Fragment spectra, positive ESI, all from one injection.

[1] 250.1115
103.0398=3,
134.0462=14 = C5H4N5+,
135.0533=3,
149.9982=3,
151.0017=7,
163.0056=5,
165.0236=10 = C6H5N4S+ (loss of C5H11N),
166.0205=3,
179.0094=3,
182.0501=91 = C6H8N5S+ (loss of C5H8),
183.0464=3,
183.1301=3,
194.0495=3,
224.7467=4,
230.1355=4,
231.1795=3,
233.1523=3,
250.1124=100 = precursor
Result: Likely formula C11H15N5S ([M+H]+, ion C11H16N5S+). Class: Imidazopyrimidines. (p = 0.95). tR 4.1 min.
Ranked candidates for C11H15N5S [M+H]+: N-(3-methylbut-2-enyl)-2-methylsulfanyl-7H-purin-6-amine, CSc1nc(NCC=C(C)C)c2[nH]cnc2n1: 0.34; none of these: 0.66

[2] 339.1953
109.0987=19,
121.0650=100 = C8H9O+,
133.1009=16 = C10H13+,
135.0796=64 = C9H11O+,
147.0797=57 = C10H11O+,
151.1103=17,
157.0987=19,
159.0775=19,
165.0872=16,
171.0818=15,
177.1272=21 = C12H17O+,
253.1613=23,
265.1582=58 = C19H21O+ (loss of C3H6O2),
266.1572=23,
269.1909=21 = C19H25O+ (loss of C3H2O2),
293.1913=53,
311.1994=25 = C21H27O2+ (loss of CO),
339.1930=93 = precursor
Result: Ion formula C22H27O3+; adduct and structure open. Class: Steroids and steroid derivatives. (p = 1.00). tR 4.2 min.

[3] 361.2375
145.1013=7 = C11H13+,
147.1168=4 = C11H15+,
159.1144=5,
173.1337=9,
199.1474=4 = C15H19+,
227.1804=6 = C17H23+,
239.1771=4,
255.2100=4 = C19H27+,
269.1903=10 = C19H25O+ (loss of C3H8O3),
279.2101=8 = C21H27+ (loss of CH6O4),
297.2205=63 = C21H29O+ (loss of CH2O2 + H2O),
298.2267=8,
315.2302=53 = C21H31O2+ (loss of CH2O2),
316.2356=11,
325.2172=9 = C22H29O2+ (loss of 2 H2O),
343.2264=100 = C22H31O3+ (loss of H2O),
344.2291=26,
361.2367=47 = precursor
Result: Ion formula C22H33O4+; adduct and structure open. (p = 1.00). tR 4.7 min.

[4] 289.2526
81.0688=15 = C6H9+,
95.0846=8 = C7H11+,
109.1011=20 = C8H13+,
123.1153=14,
135.1159=9 = C10H15+,
149.1292=29,
150.1376=10,
159.1172=11 = C12H15+,
161.1318=13 = C12H17+,
175.1475=8 = C13H19+,
189.1610=8,
201.1629=8 = C15H21+ (loss of C5H12O),
215.1783=12 = C16H23+ (loss of C4H10O),
231.2110=20 = C17H27+ (loss of C3H6O),
270.2826=12,
271.2413=55 = C20H31+ (loss of H2O),
272.2464=22,
289.2520=100 = precursor
Result: Ion formula C20H33O+; adduct and structure open. (p = 1.00). tR 6.0 min.

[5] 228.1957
81.0709=11,
83.0848=21 = C6H11+,
84.0893=10,
95.0844=48 = C7H11+,
109.0948=12,
119.0840=18,
125.0930=11,
129.0930=16,
129.1468=10,
135.1156=11 = C10H15+ (loss of C3H11NO2),
147.1164=16 = C11H15+ (loss of C2H11NO2),
175.1480=74 = C13H19+ (loss of 2 H2O + NH3),
176.1496=19,
193.1580=24 = C13H21O+ (loss of H2O + NH3),
194.1685=14,
208.9216=12,
211.1683=47 = C13H23O2+ (loss of NH3),
228.1970=100 = precursor
Result: Ion formula C13H26NO2+; adduct and structure open. (p = 1.00). tR 4.5 min.

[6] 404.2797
121.0971=19,
136.1130=17,
151.1182=11,
199.1425=16,
201.1627=14 = C15H21+,
215.1365=12,
240.1699=16,
270.1562=11,
279.2078=15,
322.2486=38 = C20H34O3+•,
323.2505=14,
350.2456=35 = C24H32NO+ (loss of 3 H2O),
350.2857=12,
351.2527=21 = C21H35O4+ (loss of C3H3N),
368.2557=100 = C24H34NO2+ (loss of 2 H2O),
386.2681=81 = C24H36NO3+ (loss of H2O),
387.2773=23 = C24H37NO3+•,
402.2131=22
Result: Ion formula C24H38NO4+; adduct and structure open. (p = 0.94). tR 4.9 min.

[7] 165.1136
82.0296=4,
83.0586=5,
84.0426=6,
123.0912=14 = C7H11N2+ (loss of CH2N2),
124.0864=100 = C6H10N3+ (loss of C2H3N),
125.0687=9,
125.0855=4,
138.0661=5,
148.0871=24 = C8H10N3+ (loss of NH3),
149.0703=5,
165.1140=78 = precursor
Result: Ion formula C8H13N4+; adduct and structure open. (p = 1.00). tR 9.5 min.

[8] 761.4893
89.0598=16 = C4H9O2+,
127.1150=5,
133.0855=11 = C6H13O3+,
171.1366=100 = C10H19O2+,
172.1439=16,
177.1118=26 = C8H17O4+,
299.9776=6,
303.2188=5,
343.2276=5 = C22H31O3+,
347.2385=5,
417.1763=6 = C19H29O10+,
423.2573=6 = C20H39O9+,
578.3082=5,
663.4160=7 = C30H63O15+ (loss of C6H10O),
717.2736=5,
742.3418=6,
748.4809=5,
756.3851=6
Result: Ion formula C36H73O16+; adduct and structure open. (p = 0.90). tR 5.1 min.
Ranked candidates for C36H72O16 [M+H]+: CCCCC(CC)C(=O)OCCOCCOCCOCCOCCOCCOCCOCCOCCOCCOCCOCCOCCOCCO: 0.12; CCCCCCCC(=O)OCCOCCOCCOCCOCCOCCOCCOCCOCCOCCOCCOCCOCCOCCO: 0.07; none of these: 0.81

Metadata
Sample origin: Homo sapiens
Instrument: maXis impact HD
Study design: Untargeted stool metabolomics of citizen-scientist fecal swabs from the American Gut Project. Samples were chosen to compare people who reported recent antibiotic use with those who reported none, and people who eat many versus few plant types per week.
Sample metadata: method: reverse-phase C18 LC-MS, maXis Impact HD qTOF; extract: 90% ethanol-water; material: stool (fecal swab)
Title: American Gut Phase 1 - Metabolomics
MassIVE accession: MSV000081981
